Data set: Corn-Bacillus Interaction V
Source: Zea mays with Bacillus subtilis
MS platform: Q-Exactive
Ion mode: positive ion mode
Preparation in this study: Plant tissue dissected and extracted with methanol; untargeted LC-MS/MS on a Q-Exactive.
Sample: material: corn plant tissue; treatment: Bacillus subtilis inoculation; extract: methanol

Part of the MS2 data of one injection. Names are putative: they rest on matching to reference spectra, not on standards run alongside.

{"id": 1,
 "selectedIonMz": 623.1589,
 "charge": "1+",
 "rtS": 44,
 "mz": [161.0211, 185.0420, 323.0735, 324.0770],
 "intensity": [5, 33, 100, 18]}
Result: The ion is C26H32NaO16+. Class: Organooxygen compounds.
Assigned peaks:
  323.0735 = C13H16NaO8+
  185.0420 = C6H10NaO5+
  161.0211 = C7H6NaO3+

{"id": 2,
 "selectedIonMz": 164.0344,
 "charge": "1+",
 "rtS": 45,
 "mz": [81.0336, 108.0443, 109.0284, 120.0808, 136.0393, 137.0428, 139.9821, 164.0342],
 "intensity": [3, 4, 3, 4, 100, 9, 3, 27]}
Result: The ion is C8H6NO3+.
Assigned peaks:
  164.0342 = C8H6NO3+ precursor
  136.0393 = C7H6NO2+
  108.0443 = C6H6NO+
Candidates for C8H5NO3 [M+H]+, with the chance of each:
  6-hydroxy-1,3-benzoxazole-2-carbaldehyde, O=Cc1nc2ccc(O)cc2o1 24%
  5-hydroxy-1,3-benzoxazole-2-carbaldehyde, O=Cc1nc2cc(O)ccc2o1 12%
  none of these 64%

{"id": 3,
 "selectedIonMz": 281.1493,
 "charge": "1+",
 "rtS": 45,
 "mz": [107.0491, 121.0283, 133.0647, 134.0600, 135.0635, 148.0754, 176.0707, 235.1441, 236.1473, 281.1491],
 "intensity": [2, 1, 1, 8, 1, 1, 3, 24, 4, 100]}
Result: Best ion formula, uncertain: C14H21N2O4+. Class: Carboxylic acids and derivatives.
Assigned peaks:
  281.1491 = C14H21N2O4+ precursor
  235.1441 = C13H19N2O2+
  176.0707 = C10H10NO2+
  134.0600 = C8H8NO+
  133.0647 = C9H9O+
  121.0283 = C7H5O2+
  107.0491 = C7H7O+
Candidates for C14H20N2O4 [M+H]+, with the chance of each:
  CCC(C)C(N=Cc1c(CO)cnc(C)c1O)C(=O)O 17%
  Val-Tyr, CC(C)C(N)C(=O)NC(Cc1ccc(O)cc1)C(=O)O 3%
  none of these 80%

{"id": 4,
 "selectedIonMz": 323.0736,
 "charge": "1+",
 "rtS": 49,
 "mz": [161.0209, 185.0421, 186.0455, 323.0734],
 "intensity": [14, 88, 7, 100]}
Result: Ion C13H16NaO8+, likely [M+Na]+ of C13H16O8; structure open.
Assigned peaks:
  323.0734 = C13H16NaO8+ precursor
  185.0421 = C6H10NaO5+
  161.0209 = C7H6NaO3+
Candidates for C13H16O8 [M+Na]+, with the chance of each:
  1-(4-Hydroxybenzoyl)glucose, O=C(OC1OC(CO)C(O)C(O)C1O)c1ccc(O)cc1 4%
  Benzoic acid + 1O, O-Hex, O=C(O)c1ccccc1OC1OC(CO)C(O)C(O)C1O 4%
  glucosyl salicylate, O=C(OC1OC(CO)C(O)C(O)C1O)c1ccccc1O 3%
  none of these 89%

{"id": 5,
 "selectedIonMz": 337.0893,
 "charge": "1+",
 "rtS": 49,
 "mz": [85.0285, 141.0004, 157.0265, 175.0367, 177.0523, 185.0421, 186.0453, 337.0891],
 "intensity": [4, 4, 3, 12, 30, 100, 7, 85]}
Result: Ion C14H18NaO8+, likely [M+Na]+ of C14H18O8; structure open.
Assigned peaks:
  337.0891 = C14H18NaO8+ precursor
  185.0421 = C6H10NaO5+
  177.0523 = C8H10NaO3+
  175.0367 = C8H8NaO3+

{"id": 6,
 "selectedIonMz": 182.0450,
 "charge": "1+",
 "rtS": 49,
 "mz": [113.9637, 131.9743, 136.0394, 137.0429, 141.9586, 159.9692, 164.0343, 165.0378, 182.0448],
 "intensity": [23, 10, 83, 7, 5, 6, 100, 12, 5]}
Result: C8H7NO4, [M+H]+: DIBOA or an isomer (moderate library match). O=C1C(O)Oc2ccccc2N1O. Belongs to Organoheterocyclic compounds > Benzoxazines.
Assigned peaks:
  182.0448 = C8H8NO4+ precursor
  164.0343 = C8H6NO3+
  136.0394 = C7H6NO2+

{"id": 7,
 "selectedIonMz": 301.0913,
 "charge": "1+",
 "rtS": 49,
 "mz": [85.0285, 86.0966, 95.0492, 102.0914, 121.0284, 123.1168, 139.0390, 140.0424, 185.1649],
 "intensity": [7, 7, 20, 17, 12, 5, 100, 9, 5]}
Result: Ion C13H17O8+, likely [M+H]+ of C13H16O8; structure open. Class: Organooxygen compounds.
Assigned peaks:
  139.0390 = C7H7O3+
  123.1168 = C9H15+
  121.0284 = C7H5O2+
  95.0492 = C6H7O+
  85.0285 = C4H5O2+
Candidates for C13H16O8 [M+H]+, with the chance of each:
  Benzoic acid + 1O, O-Hex, O=C(O)c1ccc(OC2OC(CO)C(O)C(O)C2O)cc1 10%
  1-(4-Hydroxybenzoyl)glucose, O=C(OC1OC(CO)C(O)C(O)C1O)c1ccc(O)cc1 9%
  none of these 81%

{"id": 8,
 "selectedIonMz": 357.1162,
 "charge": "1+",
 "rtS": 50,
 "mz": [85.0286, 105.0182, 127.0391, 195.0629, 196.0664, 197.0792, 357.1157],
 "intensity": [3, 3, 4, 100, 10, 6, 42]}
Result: Ion C14H22NaO9+, likely [M+Na]+ of C14H22O9; structure open.
Assigned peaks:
  357.1157 = C14H22NaO9+ precursor
  197.0792 = C8H14NaO4+
  195.0629 = C8H12NaO4+

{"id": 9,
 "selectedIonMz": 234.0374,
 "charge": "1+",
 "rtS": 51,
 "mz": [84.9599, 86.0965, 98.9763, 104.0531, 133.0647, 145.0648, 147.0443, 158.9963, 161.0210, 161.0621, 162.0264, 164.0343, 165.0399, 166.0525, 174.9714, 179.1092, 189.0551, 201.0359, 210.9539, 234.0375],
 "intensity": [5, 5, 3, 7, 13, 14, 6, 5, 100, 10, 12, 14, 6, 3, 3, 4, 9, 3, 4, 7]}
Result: Ion C9H9NNaO5+, likely [M+Na]+ of C9H9NO5; structure open. This ion alone may not settle the call.
Assigned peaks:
  234.0375 = C9H9NNaO5+ precursor
  164.0343 = C8H6NO3+
  161.0210 = C7H6NaO3+
  147.0443 = C9H7O2+

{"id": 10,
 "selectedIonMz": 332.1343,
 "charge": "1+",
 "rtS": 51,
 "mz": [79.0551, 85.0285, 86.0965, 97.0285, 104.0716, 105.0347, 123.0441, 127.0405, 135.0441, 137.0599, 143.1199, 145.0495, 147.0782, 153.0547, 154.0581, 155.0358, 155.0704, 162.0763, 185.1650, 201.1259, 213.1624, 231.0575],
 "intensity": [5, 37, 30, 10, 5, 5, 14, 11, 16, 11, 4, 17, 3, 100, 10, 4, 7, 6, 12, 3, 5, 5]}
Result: The ion is C14H22NO8+.
Assigned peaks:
  162.0763 = C6H12NO4+
  155.0704 = C8H11O3+
  153.0547 = C8H9O3+
  145.0495 = C6H9O4+
  137.0599 = C8H9O2+
  135.0441 = C8H7O2+
  123.0441 = C7H7O2+
  97.0285 = C5H5O2+
  85.0285 = C4H5O2+
  79.0551 = C6H7+

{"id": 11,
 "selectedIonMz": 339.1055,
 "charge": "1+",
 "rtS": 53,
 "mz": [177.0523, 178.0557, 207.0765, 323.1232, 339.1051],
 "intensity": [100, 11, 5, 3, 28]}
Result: Ion C14H20NaO8+, likely [M+Na]+ of C14H20O8; structure open.
Assigned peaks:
  339.1051 = C14H20NaO8+ precursor
  177.0523 = C8H10NaO3+
Candidates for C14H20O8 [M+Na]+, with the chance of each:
  CC(C)=C1OC(C)=C(OC2OC(CO)C(O)C(O)C2O)C1=O 10%
  none of these 90%

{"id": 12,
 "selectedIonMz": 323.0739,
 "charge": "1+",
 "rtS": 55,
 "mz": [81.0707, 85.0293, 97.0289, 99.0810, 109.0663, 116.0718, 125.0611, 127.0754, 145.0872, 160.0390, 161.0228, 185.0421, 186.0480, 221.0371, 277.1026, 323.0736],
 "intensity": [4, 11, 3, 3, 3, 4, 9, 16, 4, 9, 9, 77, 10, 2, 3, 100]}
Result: Ion C13H16NaO8+, likely [M+Na]+ of C13H16O8; structure open. Class: Organooxygen compounds.
Assigned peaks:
  323.0736 = C13H16NaO8+ precursor
  185.0421 = C6H10NaO5+
  161.0228 = C9H5O3+
  127.0754 = C7H11O2+
  97.0289 = C5H5O2+
  85.0293 = C4H5O2+
  81.0707 = C6H9+

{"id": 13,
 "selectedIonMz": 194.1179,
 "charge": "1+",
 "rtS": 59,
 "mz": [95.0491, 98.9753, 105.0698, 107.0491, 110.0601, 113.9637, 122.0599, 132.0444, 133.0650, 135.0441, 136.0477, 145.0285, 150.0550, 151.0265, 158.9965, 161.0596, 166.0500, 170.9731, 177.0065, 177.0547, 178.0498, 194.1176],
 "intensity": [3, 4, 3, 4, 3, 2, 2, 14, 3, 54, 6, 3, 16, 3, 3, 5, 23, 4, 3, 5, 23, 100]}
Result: The ion is C11H16NO2+.
Assigned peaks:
  194.1176 = C11H16NO2+ precursor
  150.0550 = C8H8NO2+
  135.0441 = C8H7O2+
  133.0650 = C9H9O+
  132.0444 = C8H6NO+
  122.0599 = C7H8NO+
  110.0601 = C6H8NO+
  107.0491 = C7H7O+
  105.0698 = C8H9+
  95.0491 = C6H7O+

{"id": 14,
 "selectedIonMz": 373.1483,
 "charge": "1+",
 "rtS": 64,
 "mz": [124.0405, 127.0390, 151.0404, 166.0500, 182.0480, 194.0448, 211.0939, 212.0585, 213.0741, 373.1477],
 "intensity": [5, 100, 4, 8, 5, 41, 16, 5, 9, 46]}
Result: Unassigned.

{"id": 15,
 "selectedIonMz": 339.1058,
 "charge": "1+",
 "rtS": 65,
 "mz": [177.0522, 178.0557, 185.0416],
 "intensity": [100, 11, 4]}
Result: Ion C14H20NaO8+, likely [M+Na]+ of C14H20O8; structure open.
Assigned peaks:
  177.0522 = C8H10NaO3+
Candidates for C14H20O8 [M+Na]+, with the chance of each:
  CC(C)=C1OC(C)=C(OC2OC(CO)C(O)C(O)C2O)C1=O 10%
  none of these 90%

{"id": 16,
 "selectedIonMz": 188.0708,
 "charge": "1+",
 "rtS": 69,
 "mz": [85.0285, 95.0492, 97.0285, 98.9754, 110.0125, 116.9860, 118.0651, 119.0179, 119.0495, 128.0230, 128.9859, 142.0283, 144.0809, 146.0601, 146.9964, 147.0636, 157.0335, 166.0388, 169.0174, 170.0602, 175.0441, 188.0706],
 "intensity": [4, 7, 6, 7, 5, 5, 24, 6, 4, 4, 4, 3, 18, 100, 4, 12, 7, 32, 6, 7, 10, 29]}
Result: The ion is C11H10NO2+. Possibly formed in the source.
Assigned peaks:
  188.0706 = C11H10NO2+ precursor
  170.0602 = C11H8NO+
  146.0601 = C9H8NO+
  144.0809 = C10H10N+
  118.0651 = C8H8N+
  97.0285 = C5H5O2+
  95.0492 = C6H7O+

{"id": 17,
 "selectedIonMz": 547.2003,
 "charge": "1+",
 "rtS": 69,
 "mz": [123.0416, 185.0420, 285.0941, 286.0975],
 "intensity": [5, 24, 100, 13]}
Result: The ion is C22H36NaO14+.
Assigned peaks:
  285.0941 = C11H18NaO7+
  185.0420 = C6H10NaO5+
  123.0416 = C5H8NaO2+

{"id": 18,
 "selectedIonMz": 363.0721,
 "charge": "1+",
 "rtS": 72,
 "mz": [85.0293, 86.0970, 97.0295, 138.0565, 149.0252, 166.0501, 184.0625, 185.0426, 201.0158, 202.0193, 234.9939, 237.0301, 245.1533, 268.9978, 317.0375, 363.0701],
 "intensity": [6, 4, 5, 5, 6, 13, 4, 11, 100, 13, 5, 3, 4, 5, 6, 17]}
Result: Unassigned.

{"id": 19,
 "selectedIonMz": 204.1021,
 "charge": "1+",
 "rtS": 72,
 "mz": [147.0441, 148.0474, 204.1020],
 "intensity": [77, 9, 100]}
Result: The ion is C12H14NO2+.
Assigned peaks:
  204.1020 = C12H14NO2+ precursor
  147.0441 = C9H7O2+

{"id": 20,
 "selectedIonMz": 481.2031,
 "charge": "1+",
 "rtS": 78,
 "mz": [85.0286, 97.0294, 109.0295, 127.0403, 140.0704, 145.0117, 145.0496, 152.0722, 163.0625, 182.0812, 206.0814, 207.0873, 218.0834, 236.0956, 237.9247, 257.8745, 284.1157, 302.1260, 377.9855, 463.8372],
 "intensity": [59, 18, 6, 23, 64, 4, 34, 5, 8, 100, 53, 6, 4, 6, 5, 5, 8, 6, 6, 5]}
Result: Ion C19H33N2O12+, likely [M+NH4]+ of C19H29NO12; structure open.
Assigned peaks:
  206.0814 = C11H12NO3+
  182.0812 = C9H12NO3+
  145.0496 = C6H9O4+
  140.0704 = C7H10NO2+
  97.0294 = C5H5O2+
  85.0286 = C4H5O2+

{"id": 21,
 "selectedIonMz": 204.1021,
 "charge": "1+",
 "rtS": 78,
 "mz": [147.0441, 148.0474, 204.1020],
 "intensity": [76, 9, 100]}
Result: The ion is C12H14NO2+.
Assigned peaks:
  204.1020 = C12H14NO2+ precursor
  147.0441 = C9H7O2+

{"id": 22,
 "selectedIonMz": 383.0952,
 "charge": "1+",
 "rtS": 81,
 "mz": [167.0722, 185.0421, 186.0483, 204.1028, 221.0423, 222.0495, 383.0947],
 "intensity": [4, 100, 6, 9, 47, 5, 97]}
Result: Ion C15H20NaO10+, likely [M+Na]+ of C15H20O10; structure open.
Assigned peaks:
  383.0947 = C15H20NaO10+ precursor
  221.0423 = C9H10NaO5+
  185.0421 = C6H10NaO5+
Candidates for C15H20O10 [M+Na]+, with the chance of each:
  Benzoic acid + 1O, 2MeO, O-Hex, COc1cc(C(=O)OC2OC(CO)C(O)C(O)C2O)cc(OC)c1O 7%
  Glucosyringic acid, COc1cc(C(=O)O)cc(OC)c1OC1OC(CO)C(O)C(O)C1O 6%
  none of these 87%

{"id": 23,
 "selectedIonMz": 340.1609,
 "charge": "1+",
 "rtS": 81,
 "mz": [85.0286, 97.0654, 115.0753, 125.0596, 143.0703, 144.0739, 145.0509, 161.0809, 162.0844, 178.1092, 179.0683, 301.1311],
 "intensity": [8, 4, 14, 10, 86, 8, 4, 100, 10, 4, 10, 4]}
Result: Ion C13H26NO9+, likely [M+NH4]+ of C13H22O9; structure open.
Assigned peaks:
  161.0809 = C7H13O4+
  143.0703 = C7H11O3+
  125.0596 = C7H9O2+
  115.0753 = C6H11O2+
  85.0286 = C4H5O2+

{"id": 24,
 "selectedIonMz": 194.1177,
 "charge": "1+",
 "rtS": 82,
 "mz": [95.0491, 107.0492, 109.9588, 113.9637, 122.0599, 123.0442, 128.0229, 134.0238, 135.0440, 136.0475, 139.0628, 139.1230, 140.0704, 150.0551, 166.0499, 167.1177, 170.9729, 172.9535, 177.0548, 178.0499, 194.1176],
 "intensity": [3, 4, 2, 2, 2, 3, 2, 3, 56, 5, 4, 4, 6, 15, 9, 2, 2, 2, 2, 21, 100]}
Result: The ion is C11H16NO2+.
Assigned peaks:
  194.1176 = C11H16NO2+ precursor
  150.0551 = C8H8NO2+
  140.0704 = C7H10NO2+
  135.0440 = C8H7O2+
  123.0442 = C7H7O2+
  107.0492 = C7H7O+
  95.0491 = C6H7O+

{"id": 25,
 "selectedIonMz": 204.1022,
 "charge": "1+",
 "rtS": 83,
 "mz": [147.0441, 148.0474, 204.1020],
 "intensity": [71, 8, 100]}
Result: The ion is C12H14NO2+.
Assigned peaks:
  204.1020 = C12H14NO2+ precursor
  147.0441 = C9H7O2+
